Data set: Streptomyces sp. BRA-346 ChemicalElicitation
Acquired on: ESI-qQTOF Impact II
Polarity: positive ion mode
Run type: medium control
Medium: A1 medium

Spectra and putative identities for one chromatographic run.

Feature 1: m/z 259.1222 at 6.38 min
79.021 22
91.054 78 C7H7+ loss of C11H8N2
100.111 48
115.054 30 C9H7+ loss of C9H8N2
117.057 50
121.063 43
128.049 30 C9H6N+ loss of C9H9N
130.067 32
154.064 257 C11H8N+ loss of C7H7N
155.062 55
181.076 93 C12H9N2+ loss of C6H6
182.085 40
196.956 24
252.946 33
259.121 999 C18H15N2+ (precursor)
What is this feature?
Likely formula C18H14N2 ([M+H]+, ion C18H15N2+).
Possible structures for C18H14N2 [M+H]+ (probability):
  1-benzyl-9H-pyrido[3,4-b]indole, c1ccc(Cc2nccc3c2[nH]c2ccccc23)cc1, p=0.25
  Marinoquinoline C, c1ccc(Cc2nc3ccccc3c3cc[nH]c23)cc1, p=0.08
  not listed, p=0.67

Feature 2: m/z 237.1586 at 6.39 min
65.038 11
72.080 21 C4H10N+ from *N(CC)CC
92.049 185 C6H6N+ loss of C7H15NO2
93.053 15
100.111 699 C6H14N+ loss of C7H7NO2
101.114 36
110.059 31
120.044 999
121.047 46
164.070 312 C9H10NO2+ from *CCOC(=O)c1ccc(N)cc1
165.075 32
237.160 12 C13H21N2O2+ (precursor)
Best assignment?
[M+H]+, C13H20N2O2, CCN(CC)CCOC(=O)c1ccc(N)cc1, Procaine [level 2] No standard was run, so an isomer is possible. Belongs to Benzene and substituted derivatives.

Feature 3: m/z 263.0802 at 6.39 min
100.111 32
101.117 13
120.044 22
162.049 15
163.053 14
179.971 12
189.057 12
190.064 423 C14H8N+ loss of C2H3NO2
191.067 34
192.068 13
215.058 19
216.067 226
217.075 165 C15H9N2+ loss of CH2O2
218.080 18
244.063 25
245.069 184 C16H9N2O+ loss of H2O
246.075 15
263.080 999 C16H11N2O2+ (precursor)
Annotation?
Likely formula C16H10N2O2 ([M+H]+, ion C16H11N2O2+).
Possible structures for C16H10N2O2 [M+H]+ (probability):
  5,8-dihydroquinolino[3,4-c]quinoline-6,7-dione, O=c1[nH]c2ccccc2c2c1c(=O)[nH]c1ccccc12, p=0.13
  6H-indolo[2,3-b]quinoline-4-carboxylic acid, O=C(O)c1cccc2cc3c(nc12)[nH]c1ccccc13, p=0.08
  5H-indolo[3,2-b]quinoline-11-carboxylic acid, O=C(O)c1c2nc3ccccc3c-2[nH]c2ccccc12, p=0.06
  not listed, p=0.73

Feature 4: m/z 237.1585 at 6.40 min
44.050 12
65.038 18
72.080 25 C4H10N+ from *N(CC)CC
92.049 184 C6H6N+ loss of C7H15NO2
93.052 14
100.112 753 C6H14N+ loss of C7H7NO2
101.114 33
110.060 37
120.044 999
121.047 44
164.070 367 C9H10NO2+ from *CCOC(=O)c1ccc(N)cc1
165.073 12
237.156 18 C13H21N2O2+ (precursor)
Best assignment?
[M+H]+ of Procaine (C13H20N2O2); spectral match. CCN(CC)CCOC(=O)c1ccc(N)cc1. Class: Benzene and substituted derivatives.

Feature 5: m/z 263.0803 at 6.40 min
100.112 61
120.041 32
130.065 22
146.061 20
164.048 18
164.072 18
190.064 411 C14H8N+ loss of C2H3NO2
191.070 69
216.066 253
217.073 194 C15H9N2+ loss of CH2O2
221.093 17
245.070 192 C16H9N2O+ loss of H2O
246.077 18
263.080 999 C16H11N2O2+ (precursor)
What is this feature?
Likely formula C16H10N2O2 ([M+H]+, ion C16H11N2O2+).
Possible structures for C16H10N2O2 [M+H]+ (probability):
  5,8-dihydroquinolino[3,4-c]quinoline-6,7-dione, O=c1[nH]c2ccccc2c2c1c(=O)[nH]c1ccccc12, p=0.13
  6H-indolo[2,3-b]quinoline-4-carboxylic acid, O=C(O)c1cccc2cc3c(nc12)[nH]c1ccccc13, p=0.08
  5H-indolo[3,2-b]quinoline-11-carboxylic acid, O=C(O)c1c2nc3ccccc3c-2[nH]c2ccccc12, p=0.06
  not listed, p=0.73

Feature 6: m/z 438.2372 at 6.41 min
72.081 42 C4H10N+
92.049 42 C6H6N+
100.111 912 C6H14N+
101.115 80
120.044 999
121.047 35
132.044 15
146.059 39
156.080 24
164.071 112 C9H10NO2+
174.092 34
184.075 296 C12H10NO+
185.078 26
202.086 38
222.094 15
321.121 895 C19H17N2O3+ loss of C6H15NO
322.124 110
325.118 15
365.148 36
366.147 15
438.238 428 C25H32N3O4+ (precursor)
Which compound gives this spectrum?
Likely formula C25H31N3O4 ([M+H]+, ion C25H32N3O4+). Class: Benzene and substituted derivatives.

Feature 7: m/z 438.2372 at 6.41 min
72.080 21
92.047 16
100.112 923 C6H14N+
101.115 60
120.044 965
121.047 61
132.081 14
146.060 25
150.054 11
156.080 20
158.057 13
162.054 13
164.070 124 C9H10NO2+
165.074 19
174.089 21
184.076 260 C12H10NO+
185.078 22
202.087 48 C12H12NO2+
237.159 14
277.099 19
302.081 12
321.122 999 C19H17N2O3+ loss of C6H15NO
322.126 152
323.128 10
365.150 56 C21H21N2O4+ loss of C4H11N
438.238 472 C25H32N3O4+ (precursor)
Best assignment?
Likely formula C25H31N3O4 ([M+H]+, ion C25H32N3O4+). Class: Benzene and substituted derivatives.

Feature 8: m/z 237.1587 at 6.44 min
65.038 17
72.081 37 C4H10N+ from *N(CC)CC
92.049 157 C6H6N+ loss of C7H15NO2
100.112 764 C6H14N+ loss of C7H7NO2
101.115 31
110.059 35
120.044 999
121.047 58
164.070 330 C9H10NO2+ from *CCOC(=O)c1ccc(N)cc1
165.071 21
237.158 11 C13H21N2O2+ (precursor)
Identity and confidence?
Neutral formula C13H20N2O2 ([M+H]+); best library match Procaine, SMILES C(C)N(CC)CCOC(=O)c1ccc(N)cc1. Stereochemistry is not determined. Class: Benzene and substituted derivatives.

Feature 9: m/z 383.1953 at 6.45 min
72.080 27
100.112 801 C6H14N+
101.115 34
191.072 22
192.080 619 C14H10N+ loss of C8H17NO4
193.085 57
220.075 342 C15H10NO+ loss of C7H17NO3
221.078 42
224.069 65 C14H10NO2+ loss of C8H17NO2
264.102 15
266.080 999 C16H12NO3+ loss of C6H15NO
267.083 139
268.090 11
310.106 159 C18H16NO4+ loss of C4H11N
311.109 18
383.194 258 C22H27N2O4+ (precursor)
What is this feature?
Likely formula C22H26N2O4 ([M+H]+, ion C22H27N2O4+). Class: Benzene and substituted derivatives.

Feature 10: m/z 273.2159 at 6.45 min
55.054 78 C4H7+
72.081 884 C4H10N+
73.084 54
95.013 48 C5H3O2+ loss of C9H26N2O
100.113 94 C6H14N+ loss of C8H15NO3
120.044 81
130.064 66 C9H8N+ loss of C5H21NO3
158.061 57
159.068 49
169.077 53
171.149 173 C9H19N2O+ loss of C5H10O2
174.148 999 C9H20NO2+ loss of C5H9NO
175.151 126
213.963 39
Annotation?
Likely formula C14H28N2O3 ([M+H]+, ion C14H29N2O3+). Class: Carboxylic acids and derivatives.
Possible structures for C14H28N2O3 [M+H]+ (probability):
  CCCCOC(=O)C(NC(=O)C(N)C(C)C)C(C)C (in silico), p=0.15
  CC(C)COC(=O)C(NC(=O)C(N)C(C)C)C(C)C (in silico), p=0.03
  not listed, p=0.82

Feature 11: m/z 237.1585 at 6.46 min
65.039 15
72.081 35 C4H10N+ from *N(CC)CC
92.049 193 C6H6N+ loss of C7H15NO2
100.112 649 C6H14N+ loss of C7H7NO2
101.115 32
110.060 24
120.044 999
121.048 52
158.060 11
163.088 11
164.070 357 C9H10NO2+ from *CCOC(=O)c1ccc(N)cc1
165.073 23
237.159 24 C13H21N2O2+ (precursor)
Best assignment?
[M+H]+ of Procaine (C13H20N2O2); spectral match. CCN(CC)CCOC(=O)c1ccc(N)cc1 A positional isomer or stereoisomer could give the same spectrum. Class: Benzenoids / Benzene and substituted derivatives.

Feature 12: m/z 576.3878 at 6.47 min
70.065 25 C4H8N+
85.028 46 C4H5O2+
95.086 20 C7H11+
97.029 30 C5H5O2+
99.045 18
100.112 127 C6H14N+
105.071 16
107.086 21 C8H11+
109.029 20
109.100 44 C8H13+
114.092 52 C6H12NO+
120.045 57
121.100 21 C9H13+
124.113 47
126.126 45 C8H16N+
127.038 39 C6H7O3+
131.086 25 C10H11+
133.100 37 C10H13+
135.114 17
147.119 46
157.101 123 C12H13+
159.117 51
164.071 20
171.117 23 C13H15+
213.163 17 C16H21+
253.194 213 C19H25+
558.379 74 C33H52NO6+ loss of H2O
576.388 999 C33H54NO7+ (precursor)
What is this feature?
The ion is C33H54NO7+. Class: Steroids and steroid derivatives.
